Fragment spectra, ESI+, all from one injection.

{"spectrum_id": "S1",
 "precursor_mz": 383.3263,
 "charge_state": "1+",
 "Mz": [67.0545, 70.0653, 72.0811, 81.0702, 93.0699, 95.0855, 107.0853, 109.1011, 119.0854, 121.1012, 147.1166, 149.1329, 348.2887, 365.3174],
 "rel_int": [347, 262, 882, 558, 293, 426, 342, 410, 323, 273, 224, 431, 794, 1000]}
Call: Likely formula C22H42N2O3 ([M+H]+, ion C22H43N2O3+). (p = 0.94). Elutes at 4.6 min.
Peaks:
- 365.3174 C22H41N2O2+
- 348.2887 C22H38NO2+
- 149.1329 C11H17+
- 147.1166 C11H15+
- 121.1012 C9H13+
- 119.0854 C9H11+
- 109.1011 C8H13+
- 107.0853 C8H11+
- 95.0855 C7H11+
- 93.0699 C7H9+
- 81.0702 C6H9+
- 72.0811 C4H10N+
- 70.0653 C4H8N+
- 67.0545 C5H7+

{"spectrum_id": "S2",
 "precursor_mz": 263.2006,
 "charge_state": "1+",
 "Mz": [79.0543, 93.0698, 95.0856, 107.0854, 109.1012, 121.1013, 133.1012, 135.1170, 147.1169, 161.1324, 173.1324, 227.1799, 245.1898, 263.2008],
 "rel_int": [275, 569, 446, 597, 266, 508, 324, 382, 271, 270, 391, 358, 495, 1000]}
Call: Composition C17H27O2+; not identified further. (p = 1.00). Elutes at 4.6 min.
Peaks:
- 263.2008 C17H27O2+ (precursor)
- 245.1898 C17H25O+
- 227.1799 C17H23+
- 173.1324 C13H17+
- 161.1324 C12H17+
- 147.1169 C11H15+
- 135.1170 C10H15+
- 133.1012 C10H13+
- 121.1013 C9H13+
- 109.1012 C8H13+
- 107.0854 C8H11+
- 95.0856 C7H11+
- 93.0698 C7H9+
- 79.0543 C6H7+

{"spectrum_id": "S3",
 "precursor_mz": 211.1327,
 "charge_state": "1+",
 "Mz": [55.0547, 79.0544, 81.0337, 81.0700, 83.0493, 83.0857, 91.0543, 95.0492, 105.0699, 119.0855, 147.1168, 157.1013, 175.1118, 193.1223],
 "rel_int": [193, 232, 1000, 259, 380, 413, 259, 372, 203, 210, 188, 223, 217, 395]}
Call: Composition C12H19O3+; not identified further. (p = 1.00). Elutes at 4.7 min.
Peaks:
- 193.1223 C12H17O2+
- 175.1118 C12H15O+
- 157.1013 C12H13+
- 147.1168 C11H15+
- 119.0855 C9H11+
- 105.0699 C8H9+
- 95.0492 C6H7O+
- 91.0543 C7H7+
- 83.0857 C6H11+
- 83.0493 C5H7O+
- 81.0700 C6H9+
- 81.0337 C5H5O+
- 79.0544 C6H7+
- 55.0547 C4H7+

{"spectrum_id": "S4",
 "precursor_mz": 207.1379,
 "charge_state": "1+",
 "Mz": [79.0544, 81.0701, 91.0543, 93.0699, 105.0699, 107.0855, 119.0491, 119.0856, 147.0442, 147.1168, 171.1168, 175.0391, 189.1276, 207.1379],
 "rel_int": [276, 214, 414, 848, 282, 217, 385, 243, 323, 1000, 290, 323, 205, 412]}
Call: Composition C13H19O2+; not identified further. (p = 1.00). Elutes at 4.9 min.
Peaks:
- 207.1379 C13H19O2+ (precursor)
- 189.1276 C13H17O+
- 171.1168 C13H15+
- 147.1168 C11H15+
- 119.0856 C9H11+
- 119.0491 C8H7O+
- 107.0855 C8H11+
- 105.0699 C8H9+
- 93.0699 C7H9+
- 91.0543 C7H7+
- 81.0701 C6H9+
- 79.0544 C6H7+

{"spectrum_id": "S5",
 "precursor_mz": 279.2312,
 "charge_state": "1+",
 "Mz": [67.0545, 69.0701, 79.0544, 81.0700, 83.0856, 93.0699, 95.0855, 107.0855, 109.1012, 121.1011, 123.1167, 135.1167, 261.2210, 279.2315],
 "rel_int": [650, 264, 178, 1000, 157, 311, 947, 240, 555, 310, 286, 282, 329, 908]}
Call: Composition C18H31O2+; not identified further. (p = 1.00). Elutes at 4.3 min.
Peaks:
- 279.2315 C18H31O2+ (precursor)
- 261.2210 C18H29O+
- 135.1167 C10H15+
- 123.1167 C9H15+
- 121.1011 C9H13+
- 109.1012 C8H13+
- 107.0855 C8H11+
- 95.0855 C7H11+
- 93.0699 C7H9+
- 83.0856 C6H11+
- 81.0700 C6H9+
- 79.0544 C6H7+
- 69.0701 C5H9+
- 67.0545 C5H7+

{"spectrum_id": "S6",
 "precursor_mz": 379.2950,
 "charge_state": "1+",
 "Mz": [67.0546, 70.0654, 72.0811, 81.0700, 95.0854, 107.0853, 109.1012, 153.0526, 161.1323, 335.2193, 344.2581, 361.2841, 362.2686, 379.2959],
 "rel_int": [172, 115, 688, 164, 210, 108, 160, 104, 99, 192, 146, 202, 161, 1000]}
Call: Likely formula C22H38N2O3 ([M+H]+, ion C22H39N2O3+). (p = 0.80). Elutes at 4.5 min.
Peaks:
- 379.2959 C22H39N2O3+ (precursor)
- 362.2686 C22H36NO3+
- 361.2841 C22H37N2O2+
- 344.2581 C22H34NO2+
- 161.1323 C12H17+
- 109.1012 C8H13+
- 107.0853 C8H11+
- 95.0854 C7H11+
- 81.0700 C6H9+
- 72.0811 C4H10N+
- 70.0654 C4H8N+
- 67.0546 C5H7+

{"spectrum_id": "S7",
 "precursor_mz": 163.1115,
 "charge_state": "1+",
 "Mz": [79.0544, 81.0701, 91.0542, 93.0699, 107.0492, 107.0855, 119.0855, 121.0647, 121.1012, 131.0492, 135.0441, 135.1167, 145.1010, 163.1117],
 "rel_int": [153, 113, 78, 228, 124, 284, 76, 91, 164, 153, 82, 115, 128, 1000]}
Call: Composition C11H15O+; not identified further. May be an in-source fragment. (p = 1.00). Elutes at 4.7 min.
Peaks:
- 163.1117 C11H15O+ (precursor)
- 145.1010 C11H13+
- 135.1167 C10H15+
- 121.1012 C9H13+
- 121.0647 C8H9O+
- 119.0855 C9H11+
- 107.0855 C8H11+
- 107.0492 C7H7O+
- 93.0699 C7H9+
- 91.0542 C7H7+
- 81.0701 C6H9+
- 79.0544 C6H7+

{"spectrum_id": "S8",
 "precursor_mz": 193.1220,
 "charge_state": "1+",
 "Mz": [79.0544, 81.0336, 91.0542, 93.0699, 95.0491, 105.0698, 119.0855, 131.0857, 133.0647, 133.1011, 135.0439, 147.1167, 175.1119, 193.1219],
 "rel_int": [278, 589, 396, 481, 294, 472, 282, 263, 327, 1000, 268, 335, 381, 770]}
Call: Composition C12H17O2+; not identified further. (p = 1.00). Elutes at 4.5 min.
Peaks:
- 193.1219 C12H17O2+ (precursor)
- 175.1119 C12H15O+
- 147.1167 C11H15+
- 135.0439 C8H7O2+
- 133.1011 C10H13+
- 133.0647 C9H9O+
- 131.0857 C10H11+
- 119.0855 C9H11+
- 105.0698 C8H9+
- 95.0491 C6H7O+
- 93.0699 C7H9+
- 91.0542 C7H7+
- 81.0336 C5H5O+
- 79.0544 C6H7+

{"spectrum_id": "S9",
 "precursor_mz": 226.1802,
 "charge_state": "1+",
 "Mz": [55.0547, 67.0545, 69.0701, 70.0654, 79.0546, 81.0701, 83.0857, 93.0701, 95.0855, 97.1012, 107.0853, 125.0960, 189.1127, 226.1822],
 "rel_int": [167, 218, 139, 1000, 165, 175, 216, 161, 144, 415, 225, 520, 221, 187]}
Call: Composition C13H24NO2+; not identified further. (p = 1.00). Elutes at 4.4 min.
Peaks:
- 226.1822 C13H24NO2+ (precursor)
- 125.0960 C8H13O+
- 107.0853 C8H11+
- 97.1012 C7H13+
- 95.0855 C7H11+
- 93.0701 C7H9+
- 83.0857 C6H11+
- 81.0701 C6H9+
- 79.0546 C6H7+
- 70.0654 C4H8N+
- 69.0701 C5H9+
- 67.0545 C5H7+
- 55.0547 C4H7+

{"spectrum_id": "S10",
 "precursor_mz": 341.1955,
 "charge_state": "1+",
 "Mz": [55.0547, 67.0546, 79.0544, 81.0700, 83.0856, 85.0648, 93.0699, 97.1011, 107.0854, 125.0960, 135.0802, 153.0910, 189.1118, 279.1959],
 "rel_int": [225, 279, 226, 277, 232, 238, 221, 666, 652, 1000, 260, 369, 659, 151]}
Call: Composition C18H29O6+; not identified further. (p = 0.94). Elutes at 4.5 min.
Peaks:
- 279.1959 C17H27O3+
- 189.1118 C9H17O4+
- 153.0910 C9H13O2+
- 135.0802 C9H11O+
- 125.0960 C8H13O+
- 107.0854 C8H11+
- 97.1011 C7H13+
- 93.0699 C7H9+
- 85.0648 C5H9O+
- 83.0856 C6H11+
- 81.0700 C6H9+
- 79.0544 C6H7+
- 67.0546 C5H7+
- 55.0547 C4H7+

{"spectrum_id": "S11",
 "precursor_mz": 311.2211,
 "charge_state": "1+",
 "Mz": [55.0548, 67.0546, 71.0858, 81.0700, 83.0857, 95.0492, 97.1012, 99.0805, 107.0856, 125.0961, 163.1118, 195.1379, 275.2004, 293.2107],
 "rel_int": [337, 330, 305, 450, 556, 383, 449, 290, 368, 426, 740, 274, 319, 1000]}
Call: Composition C18H31O4+; not identified further. (p = 1.00). Elutes at 4.7 min.
Peaks:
- 293.2107 C18H29O3+
- 275.2004 C18H27O2+
- 195.1379 C12H19O2+
- 163.1118 C11H15O+
- 125.0961 C8H13O+
- 107.0856 C8H11+
- 99.0805 C6H11O+
- 97.1012 C7H13+
- 95.0492 C6H7O+
- 83.0857 C6H11+
- 81.0700 C6H9+
- 71.0858 C5H11+
- 67.0546 C5H7+
- 55.0548 C4H7+

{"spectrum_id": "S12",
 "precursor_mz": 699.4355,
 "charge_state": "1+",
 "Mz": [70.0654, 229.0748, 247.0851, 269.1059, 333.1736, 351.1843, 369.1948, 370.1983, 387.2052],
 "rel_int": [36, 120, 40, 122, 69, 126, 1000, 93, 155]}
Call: No annotation. Elutes at 4.4 min.

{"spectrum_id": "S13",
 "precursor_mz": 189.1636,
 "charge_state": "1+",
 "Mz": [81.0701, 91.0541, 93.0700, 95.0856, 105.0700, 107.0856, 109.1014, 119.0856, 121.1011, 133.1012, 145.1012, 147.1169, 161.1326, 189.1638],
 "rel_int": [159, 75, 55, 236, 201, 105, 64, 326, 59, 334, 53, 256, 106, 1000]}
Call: Composition C14H21+; not identified further. (p = 1.00). Elutes at 4.6 min.
Peaks:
- 189.1638 C14H21+ (precursor)
- 161.1326 C12H17+
- 147.1169 C11H15+
- 145.1012 C11H13+
- 133.1012 C10H13+
- 121.1011 C9H13+
- 119.0856 C9H11+
- 109.1014 C8H13+
- 107.0856 C8H11+
- 105.0700 C8H9+
- 95.0856 C7H11+
- 93.0700 C7H9+
- 91.0541 C7H7+
- 81.0701 C6H9+

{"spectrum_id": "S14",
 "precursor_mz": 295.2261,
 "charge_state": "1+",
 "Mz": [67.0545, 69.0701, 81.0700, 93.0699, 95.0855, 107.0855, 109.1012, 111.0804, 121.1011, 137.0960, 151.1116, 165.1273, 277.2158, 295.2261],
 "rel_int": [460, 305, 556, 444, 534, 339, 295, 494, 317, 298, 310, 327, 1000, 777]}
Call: Composition C18H31O3+; not identified further. (p = 1.00). Elutes at 4.4 min.
Peaks:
- 295.2261 C18H31O3+ (precursor)
- 277.2158 C18H29O2+
- 165.1273 C11H17O+
- 151.1116 C10H15O+
- 137.0960 C9H13O+
- 121.1011 C9H13+
- 111.0804 C7H11O+
- 109.1012 C8H13+
- 107.0855 C8H11+
- 95.0855 C7H11+
- 93.0699 C7H9+
- 81.0700 C6H9+
- 69.0701 C5H9+
- 67.0545 C5H7+

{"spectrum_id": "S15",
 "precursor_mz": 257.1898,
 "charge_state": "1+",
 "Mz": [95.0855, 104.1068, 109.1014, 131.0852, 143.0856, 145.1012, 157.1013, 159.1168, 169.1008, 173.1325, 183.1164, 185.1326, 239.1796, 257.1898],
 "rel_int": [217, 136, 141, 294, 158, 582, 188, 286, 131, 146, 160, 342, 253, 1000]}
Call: Composition C18H25O+; not identified further. (p = 1.00). Elutes at 4.7 min.
Peaks:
- 257.1898 C18H25O+ (precursor)
- 239.1796 C18H23+
- 185.1326 C14H17+
- 183.1164 C14H15+
- 173.1325 C13H17+
- 169.1008 C13H13+
- 159.1168 C12H15+
- 157.1013 C12H13+
- 145.1012 C11H13+
- 143.0856 C11H11+
- 131.0852 C10H11+
- 109.1014 C8H13+
- 95.0855 C7H11+

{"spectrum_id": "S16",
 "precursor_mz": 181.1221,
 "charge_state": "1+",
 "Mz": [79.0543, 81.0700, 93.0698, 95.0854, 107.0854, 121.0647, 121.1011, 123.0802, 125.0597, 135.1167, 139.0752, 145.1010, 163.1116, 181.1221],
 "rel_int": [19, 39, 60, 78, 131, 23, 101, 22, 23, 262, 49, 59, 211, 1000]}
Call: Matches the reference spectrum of Dihydroactinidiolide. Formula C11H16O2, ion [M+H]+, structure CC1(C)CCCC2(C)OC(=O)C=C12. Elutes at 4.4 min.
Peaks:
- 181.1221 C11H17O2+ (precursor)
- 163.1116 C11H15O+
- 145.1010 C11H13+
- 139.0752 C8H11O2+
- 135.1167 C10H15+
- 125.0597 C7H9O2+
- 123.0802 C8H11O+
- 121.1011 C9H13+
- 121.0647 C8H9O+
- 107.0854 C8H11+
- 95.0854 C7H11+
- 93.0698 C7H9+
- 81.0700 C6H9+
- 79.0543 C6H7+

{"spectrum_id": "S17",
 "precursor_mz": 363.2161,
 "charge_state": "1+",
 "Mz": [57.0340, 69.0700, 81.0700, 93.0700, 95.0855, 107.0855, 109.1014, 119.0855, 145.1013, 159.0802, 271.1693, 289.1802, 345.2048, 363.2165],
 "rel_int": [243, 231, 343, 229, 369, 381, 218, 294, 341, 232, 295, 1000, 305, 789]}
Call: Composition C21H31O5+; not identified further. (p = 0.99). Elutes at 4.7 min.
Peaks:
- 363.2165 C21H31O5+ (precursor)
- 345.2048 C21H29O4+
- 289.1802 C18H25O3+
- 271.1693 C18H23O2+
- 159.0802 C11H11O+
- 145.1013 C11H13+
- 119.0855 C9H11+
- 109.1014 C8H13+
- 107.0855 C8H11+
- 95.0855 C7H11+
- 93.0700 C7H9+
- 81.0700 C6H9+
- 69.0700 C5H9+
- 57.0340 C3H5O+

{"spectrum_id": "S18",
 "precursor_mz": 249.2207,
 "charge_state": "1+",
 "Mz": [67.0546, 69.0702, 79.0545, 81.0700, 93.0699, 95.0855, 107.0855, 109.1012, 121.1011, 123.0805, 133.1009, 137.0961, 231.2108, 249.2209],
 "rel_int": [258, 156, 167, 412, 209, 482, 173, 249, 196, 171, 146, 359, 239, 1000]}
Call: Composition C17H29O+; not identified further. (p = 0.99). Elutes at 4.4 min.
Peaks:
- 249.2209 C17H29O+ (precursor)
- 231.2108 C17H27+
- 137.0961 C9H13O+
- 133.1009 C10H13+
- 123.0805 C8H11O+
- 121.1011 C9H13+
- 109.1012 C8H13+
- 107.0855 C8H11+
- 95.0855 C7H11+
- 93.0699 C7H9+
- 81.0700 C6H9+
- 79.0545 C6H7+
- 69.0702 C5H9+
- 67.0546 C5H7+

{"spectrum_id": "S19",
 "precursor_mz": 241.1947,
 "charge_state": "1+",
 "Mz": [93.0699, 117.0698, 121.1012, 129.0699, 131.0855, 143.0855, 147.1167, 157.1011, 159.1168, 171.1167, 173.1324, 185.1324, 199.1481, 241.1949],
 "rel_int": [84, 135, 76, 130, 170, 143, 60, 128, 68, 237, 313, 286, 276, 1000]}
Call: Composition C18H25+; not identified further. (p = 0.99). Elutes at 4.4 min.
Peaks:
- 241.1949 C18H25+ (precursor)
- 199.1481 C15H19+
- 185.1324 C14H17+
- 173.1324 C13H17+
- 171.1167 C13H15+
- 159.1168 C12H15+
- 157.1011 C12H13+
- 147.1167 C11H15+
- 143.0855 C11H11+
- 131.0855 C10H11+
- 129.0699 C10H9+
- 121.1012 C9H13+
- 117.0698 C9H9+
- 93.0699 C7H9+

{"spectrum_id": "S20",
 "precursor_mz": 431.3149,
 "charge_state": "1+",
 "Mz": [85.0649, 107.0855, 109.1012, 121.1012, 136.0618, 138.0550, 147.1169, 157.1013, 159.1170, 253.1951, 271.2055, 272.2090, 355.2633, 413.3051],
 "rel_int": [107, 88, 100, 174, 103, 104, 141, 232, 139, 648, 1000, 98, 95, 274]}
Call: Composition C27H43O4+; not identified further. (p = 1.00). Elutes at 4.7 min.
Peaks:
- 413.3051 C27H41O3+
- 355.2633 C24H35O2+
- 271.2055 C19H27O+
- 253.1951 C19H25+
- 159.1170 C12H15+
- 157.1013 C12H13+
- 147.1169 C11H15+
- 121.1012 C9H13+
- 109.1012 C8H13+
- 107.0855 C8H11+
- 85.0649 C5H9O+

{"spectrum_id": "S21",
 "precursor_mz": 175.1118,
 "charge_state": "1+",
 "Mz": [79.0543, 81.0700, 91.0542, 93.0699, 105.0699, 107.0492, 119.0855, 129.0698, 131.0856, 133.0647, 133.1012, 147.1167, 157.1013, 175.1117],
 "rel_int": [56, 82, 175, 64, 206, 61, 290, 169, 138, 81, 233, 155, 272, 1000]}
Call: Composition C12H15O+; not identified further. May be an in-source fragment. (p = 1.00). Elutes at 4.7 min.
Peaks:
- 175.1117 C12H15O+ (precursor)
- 157.1013 C12H13+
- 147.1167 C11H15+
- 133.1012 C10H13+
- 133.0647 C9H9O+
- 131.0856 C10H11+
- 129.0698 C10H9+
- 119.0855 C9H11+
- 107.0492 C7H7O+
- 105.0699 C8H9+
- 93.0699 C7H9+
- 91.0542 C7H7+
- 81.0700 C6H9+
- 79.0543 C6H7+

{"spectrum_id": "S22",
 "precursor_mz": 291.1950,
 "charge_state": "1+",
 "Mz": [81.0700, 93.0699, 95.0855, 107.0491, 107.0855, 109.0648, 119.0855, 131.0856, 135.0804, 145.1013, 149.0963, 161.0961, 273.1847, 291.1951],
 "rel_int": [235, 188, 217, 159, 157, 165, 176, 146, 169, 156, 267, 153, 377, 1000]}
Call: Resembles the [M+H-2H2O]+ spectrum of FA 18:2;O3 (m/z 293.2111); the precursor differs by -H2. That gives C18H27O3+. The link is tentative. Elutes at 4.6 min.
Peaks:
- 291.1951 C18H27O3+ (precursor)
- 273.1847 C18H25O2+
- 161.0961 C11H13O+
- 149.0963 C10H13O+
- 145.1013 C11H13+
- 135.0804 C9H11O+
- 131.0856 C10H11+
- 119.0855 C9H11+
- 109.0648 C7H9O+
- 107.0855 C8H11+
- 107.0491 C7H7O+
- 95.0855 C7H11+
- 93.0699 C7H9+
- 81.0700 C6H9+

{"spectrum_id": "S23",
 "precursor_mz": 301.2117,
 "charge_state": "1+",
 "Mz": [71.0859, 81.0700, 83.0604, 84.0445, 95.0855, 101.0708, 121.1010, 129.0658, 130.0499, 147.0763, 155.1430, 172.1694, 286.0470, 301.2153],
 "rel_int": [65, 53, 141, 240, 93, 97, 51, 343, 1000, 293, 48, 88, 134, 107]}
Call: C15H28N2O4, seen as [M+H]+. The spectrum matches Gln-C10:0, CCCCCCCCCC(=O)NC(CCC(N)=O)C(=O)O (MSI level 2). Stereochemistry is not determined. Elutes at 4.6 min.
Peaks:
- 301.2153 C15H29N2O4+ (precursor)
- 172.1694 C10H22NO+ (*NC(=O)CCCCCCCCC)
- 155.1430 C10H19O+ (*C(=O)CCCCCCCCC)
- 147.0763 C5H11N2O3+ (*NC(CCC(N)=O)C(=O)O)
- 130.0499 C5H8NO3+ (*C(CCC(N)=O)C(=O)O)
- 129.0658 C5H9N2O2+
- 101.0708 C4H9N2O+
- 95.0855 C7H11+
- 84.0445 C4H6NO+
- 83.0604 C4H7N2+
- 81.0700 C6H9+
- 71.0859 C5H11+ (*CCCCC)

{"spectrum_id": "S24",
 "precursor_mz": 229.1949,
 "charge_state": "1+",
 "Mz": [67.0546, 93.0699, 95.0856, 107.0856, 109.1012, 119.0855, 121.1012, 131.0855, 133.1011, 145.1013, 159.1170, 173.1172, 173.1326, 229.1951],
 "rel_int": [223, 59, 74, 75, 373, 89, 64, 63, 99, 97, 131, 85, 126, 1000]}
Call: Composition C17H25+; not identified further. (p = 0.99). Elutes at 4.9 min.
Peaks:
- 229.1951 C17H25+ (precursor)
- 173.1326 C13H17+
- 159.1170 C12H15+
- 145.1013 C11H13+
- 133.1011 C10H13+
- 131.0855 C10H11+
- 121.1012 C9H13+
- 119.0855 C9H11+
- 109.1012 C8H13+
- 107.0856 C8H11+
- 95.0856 C7H11+
- 93.0699 C7H9+
- 67.0546 C5H7+

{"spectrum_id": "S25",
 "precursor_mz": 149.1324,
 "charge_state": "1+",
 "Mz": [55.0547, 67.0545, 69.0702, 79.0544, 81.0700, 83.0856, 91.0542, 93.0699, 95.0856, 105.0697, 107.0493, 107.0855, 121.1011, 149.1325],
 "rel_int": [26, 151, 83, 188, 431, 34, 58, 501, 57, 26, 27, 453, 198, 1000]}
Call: Composition C11H17+; not identified further. (p = 1.00). Elutes at 4.7 min.
Peaks:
- 149.1325 C11H17+ (precursor)
- 121.1011 C9H13+
- 107.0855 C8H11+
- 105.0697 C8H9+
- 95.0856 C7H11+
- 93.0699 C7H9+
- 91.0542 C7H7+
- 83.0856 C6H11+
- 81.0700 C6H9+
- 79.0544 C6H7+
- 69.0702 C5H9+
- 67.0545 C5H7+
- 55.0547 C4H7+

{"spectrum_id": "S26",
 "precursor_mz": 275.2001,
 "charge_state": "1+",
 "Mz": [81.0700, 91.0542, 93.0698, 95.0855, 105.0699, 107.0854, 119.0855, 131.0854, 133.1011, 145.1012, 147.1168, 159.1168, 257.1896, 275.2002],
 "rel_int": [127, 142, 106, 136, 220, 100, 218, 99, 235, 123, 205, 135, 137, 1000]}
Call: Composition C18H27O2+; not identified further. Likely class: Fatty Acyls. (p = 1.00). Elutes at 4.6 min.
Peaks:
- 275.2002 C18H27O2+ (precursor)
- 257.1896 C18H25O+
- 159.1168 C12H15+
- 147.1168 C11H15+
- 145.1012 C11H13+
- 133.1011 C10H13+
- 131.0854 C10H11+
- 119.0855 C9H11+
- 107.0854 C8H11+
- 105.0699 C8H9+
- 95.0855 C7H11+
- 93.0698 C7H9+
- 91.0542 C7H7+
- 81.0700 C6H9+

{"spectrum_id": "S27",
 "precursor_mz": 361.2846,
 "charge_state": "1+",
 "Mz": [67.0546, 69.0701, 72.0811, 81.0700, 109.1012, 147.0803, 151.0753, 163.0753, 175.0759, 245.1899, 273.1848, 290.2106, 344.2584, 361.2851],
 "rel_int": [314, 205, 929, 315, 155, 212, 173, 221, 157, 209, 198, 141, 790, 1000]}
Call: Composition C22H37N2O2+; not identified further. (p = 0.99). Elutes at 4.6 min.
Peaks:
- 361.2851 C22H37N2O2+ (precursor)
- 344.2584 C22H34NO2+
- 290.2106 C18H28NO2+
- 273.1848 C18H25O2+
- 245.1899 C17H25O+
- 175.0759 C11H11O2+
- 163.0753 C10H11O2+
- 151.0753 C9H11O2+
- 147.0803 C10H11O+
- 109.1012 C8H13+
- 81.0700 C6H9+
- 72.0811 C4H10N+
- 69.0701 C5H9+
- 67.0546 C5H7+

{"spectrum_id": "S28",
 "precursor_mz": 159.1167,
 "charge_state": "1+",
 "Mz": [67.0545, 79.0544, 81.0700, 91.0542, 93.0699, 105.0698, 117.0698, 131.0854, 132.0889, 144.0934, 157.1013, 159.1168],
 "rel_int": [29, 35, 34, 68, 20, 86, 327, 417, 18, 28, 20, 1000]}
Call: Composition C12H15+; not identified further. (p = 1.00). Elutes at 4.4 min.
Peaks:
- 159.1168 C12H15+ (precursor)
- 131.0854 C10H11+
- 117.0698 C9H9+
- 105.0698 C8H9+
- 93.0699 C7H9+
- 91.0542 C7H7+
- 81.0700 C6H9+
- 79.0544 C6H7+
- 67.0545 C5H7+

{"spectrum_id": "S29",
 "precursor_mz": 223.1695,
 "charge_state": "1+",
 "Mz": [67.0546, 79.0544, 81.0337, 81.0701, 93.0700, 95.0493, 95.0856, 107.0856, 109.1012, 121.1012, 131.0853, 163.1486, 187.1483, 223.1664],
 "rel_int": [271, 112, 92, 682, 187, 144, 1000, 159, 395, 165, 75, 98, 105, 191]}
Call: Composition C14H23O2+; not identified further. (p = 1.00). Elutes at 4.9 min.
Peaks:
- 187.1483 C14H19+
- 163.1486 C12H19+
- 121.1012 C9H13+
- 109.1012 C8H13+
- 107.0856 C8H11+
- 95.0856 C7H11+
- 95.0493 C6H7O+
- 93.0700 C7H9+
- 81.0701 C6H9+
- 81.0337 C5H5O+
- 79.0544 C6H7+
- 67.0546 C5H7+

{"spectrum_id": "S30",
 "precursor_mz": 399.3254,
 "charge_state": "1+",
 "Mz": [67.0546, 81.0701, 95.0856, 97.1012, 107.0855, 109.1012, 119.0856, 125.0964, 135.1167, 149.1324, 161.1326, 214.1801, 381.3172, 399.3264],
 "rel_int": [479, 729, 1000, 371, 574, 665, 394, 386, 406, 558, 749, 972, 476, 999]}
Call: Composition C27H43O2+; not identified further. (p = 1.00). Elutes at 4.6 min.
Possible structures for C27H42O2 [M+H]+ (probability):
- 0.07 24-keto-25dehydrocholesterol, C=C(C)C(=O)CCC(C)C1CCC2C3CC=C4CC(O)CCC4(C)C3CCC12C
- 0.06 C=C(C)C(=O)C(=O)CC(C)C1CCC2C3CCC4CCCCC4(C)C3CCC12C
- 0.04 CC(CC#CC(C)(C)O)C1CCC2C3CC=C4CC(O)CCC4(C)C3CCC12C
- 0.03 C=C(C)C(=O)CCC(C)C1CCC2C3C(=O)CC4CCCCC4(C)C3CCC12C
- 0.80 none of these
Peaks:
- 399.3264 C27H43O2+ (precursor)
- 161.1326 C12H17+
- 149.1324 C11H17+
- 135.1167 C10H15+
- 125.0964 C8H13O+
- 119.0856 C9H11+
- 109.1012 C8H13+
- 107.0855 C8H11+
- 97.1012 C7H13+
- 95.0856 C7H11+
- 81.0701 C6H9+
- 67.0546 C5H7+

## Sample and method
Source given for the study: C57BL/6N
Mass spectrometer: Q Exactive
Study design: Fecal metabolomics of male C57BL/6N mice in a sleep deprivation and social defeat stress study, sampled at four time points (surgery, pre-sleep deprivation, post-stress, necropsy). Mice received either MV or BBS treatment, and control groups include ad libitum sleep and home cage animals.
Extract: methanol-water (1:1)
Method: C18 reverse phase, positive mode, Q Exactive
Time: surgery
Latitude and longitude as deposited: 42.06 N, 87.67 W
Material: control food
Study: ONR Primary - Stool
Keywords: sleep, GNPS, ONR, Stool, Metabolomics
